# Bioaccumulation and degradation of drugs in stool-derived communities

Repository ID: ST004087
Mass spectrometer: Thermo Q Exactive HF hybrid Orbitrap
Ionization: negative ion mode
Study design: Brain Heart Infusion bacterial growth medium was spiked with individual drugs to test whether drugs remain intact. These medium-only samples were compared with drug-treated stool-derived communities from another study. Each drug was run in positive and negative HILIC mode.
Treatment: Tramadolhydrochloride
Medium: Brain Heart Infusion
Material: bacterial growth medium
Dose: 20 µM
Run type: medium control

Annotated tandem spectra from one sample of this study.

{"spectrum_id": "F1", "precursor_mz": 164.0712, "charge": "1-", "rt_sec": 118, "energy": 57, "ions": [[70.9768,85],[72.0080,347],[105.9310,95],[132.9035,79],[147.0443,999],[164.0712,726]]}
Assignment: C9H10NO2-; most likely C9H11NO2 as [M-H]-. No structure assigned.
Possible structures for C9H11NO2 [M-H]- (probability): 0.39 Phenylalanine, NC(Cc1ccccc1)C(=O)O; 0.61 not listed
Peak assignments: 72.0080 = C2H2NO2-; 147.0443 = C9H7O2-; 164.0712 = C9H10NO2- precursor

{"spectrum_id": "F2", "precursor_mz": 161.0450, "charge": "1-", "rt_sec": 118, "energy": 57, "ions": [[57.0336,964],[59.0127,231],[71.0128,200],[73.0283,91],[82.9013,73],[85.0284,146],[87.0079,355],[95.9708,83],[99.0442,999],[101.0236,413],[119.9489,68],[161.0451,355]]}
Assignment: [M-H]- of Meglutol (C6H10O5); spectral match. CC(O)(CC(=O)O)CC(=O)O. Class: Lipids and lipid-like molecules > Fatty Acyls.
Peak assignments: 57.0336 = C3H5O-; 59.0127 = C2H3O2- acetate or sugar cross-ring ion; 73.0283 = C3H5O2-; 99.0442 = C5H7O2-; 101.0236 = C4H5O3-; 161.0451 = C6H9O5- precursor

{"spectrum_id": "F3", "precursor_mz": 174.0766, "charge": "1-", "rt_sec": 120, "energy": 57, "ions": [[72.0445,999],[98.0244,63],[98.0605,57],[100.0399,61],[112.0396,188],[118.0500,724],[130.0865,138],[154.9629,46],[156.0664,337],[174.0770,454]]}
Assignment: Composition C7H12NO4-; not identified further. Likely class: Carboxylic acids and derivatives.
Peak assignments: 72.0445 = C3H6NO-; 98.0244 = C4H4NO2-; 98.0605 = C5H8NO-; 100.0399 = C4H6NO2-; 112.0396 = C5H6NO2-; 118.0500 = C4H8NO3-; 130.0865 = C6H12NO2-; 156.0664 = C7H10NO3-; 174.0770 = C7H12NO4- precursor

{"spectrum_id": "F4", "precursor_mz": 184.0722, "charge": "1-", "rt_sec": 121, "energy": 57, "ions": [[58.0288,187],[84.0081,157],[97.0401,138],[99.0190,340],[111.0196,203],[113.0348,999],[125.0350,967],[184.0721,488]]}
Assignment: C7H10N3O3-; most likely C7H11N3O3 as [M-H]-. No structure assigned. Likely class: Carboxylic acids and derivatives.
Possible structures for C7H11N3O3 [M-H]- (probability): 0.15 3-[(2S)-3,6-dioxopiperazin-2-yl]propanamide, NC(=O)CCC1NC(=O)CNC1=O (in silico); 0.03 2-(5-methyl-3,6-dioxopiperazin-2-yl)acetamide, CC1NC(=O)C(CC(N)=O)NC1=O; 0.82 not listed
Peak assignments: 58.0288 = C2H4NO-; 84.0081 = C3H2NO2-; 97.0401 = C4H5N2O-; 99.0190 = C3H3N2O2-; 111.0196 = C4H3N2O2-; 113.0348 = C4H5N2O2-; 125.0350 = C5H5N2O2-; 184.0721 = C7H10N3O3- precursor

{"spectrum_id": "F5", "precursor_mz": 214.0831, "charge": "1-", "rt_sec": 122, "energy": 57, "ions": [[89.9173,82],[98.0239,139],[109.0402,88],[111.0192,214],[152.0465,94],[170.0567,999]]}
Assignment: C8H12N3O4-; most likely C8H13N3O4 as [M-H]-. No structure assigned.
Possible structures for C8H13N3O4 [M-H]- (probability): 0.06 CC(O)C1NC(=O)C(CC(N)=O)NC1=O (in silico); 0.04 CC(O)C1NC(=O)CNC(=O)CNC1=O (in silico); 0.90 not listed
Peak assignments: 98.0239 = C4H4NO2-; 109.0402 = C5H5N2O-; 111.0192 = C4H3N2O2-; 152.0465 = C6H6N3O2-; 170.0567 = C6H8N3O3-

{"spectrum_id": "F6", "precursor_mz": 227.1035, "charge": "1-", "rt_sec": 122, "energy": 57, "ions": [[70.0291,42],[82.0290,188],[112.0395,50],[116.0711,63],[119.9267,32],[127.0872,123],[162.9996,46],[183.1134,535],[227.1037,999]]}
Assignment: Composition C10H15N2O4-; not identified further. Likely class: Carboxylic acids and derivatives.
Peak assignments: 70.0291 = C3H4NO-; 82.0290 = C4H4NO-; 112.0395 = C5H6NO2-; 116.0711 = C5H10NO2-; 127.0872 = C6H11N2O-; 183.1134 = C9H15N2O2-; 227.1037 = C10H15N2O4- precursor

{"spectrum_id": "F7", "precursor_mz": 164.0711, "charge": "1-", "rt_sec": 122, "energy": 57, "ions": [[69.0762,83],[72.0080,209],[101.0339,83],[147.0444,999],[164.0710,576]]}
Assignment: C9H10NO2-; most likely C9H11NO2 as [M-H]-. No structure assigned.
Possible structures for C9H11NO2 [M-H]- (probability): 0.40 Phenylalanine, NC(Cc1ccccc1)C(=O)O; 0.60 not listed
Peak assignments: 72.0080 = C2H2NO2-; 147.0444 = C9H7O2-; 164.0710 = C9H10NO2- precursor

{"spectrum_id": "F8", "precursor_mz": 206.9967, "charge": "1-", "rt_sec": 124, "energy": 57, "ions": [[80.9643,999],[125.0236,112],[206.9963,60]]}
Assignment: Composition C6H7O6S-; not identified further.
Peak assignments: 80.9643 = HO3S-; 125.0236 = C6H5O3-; 206.9963 = C6H7O6S- precursor
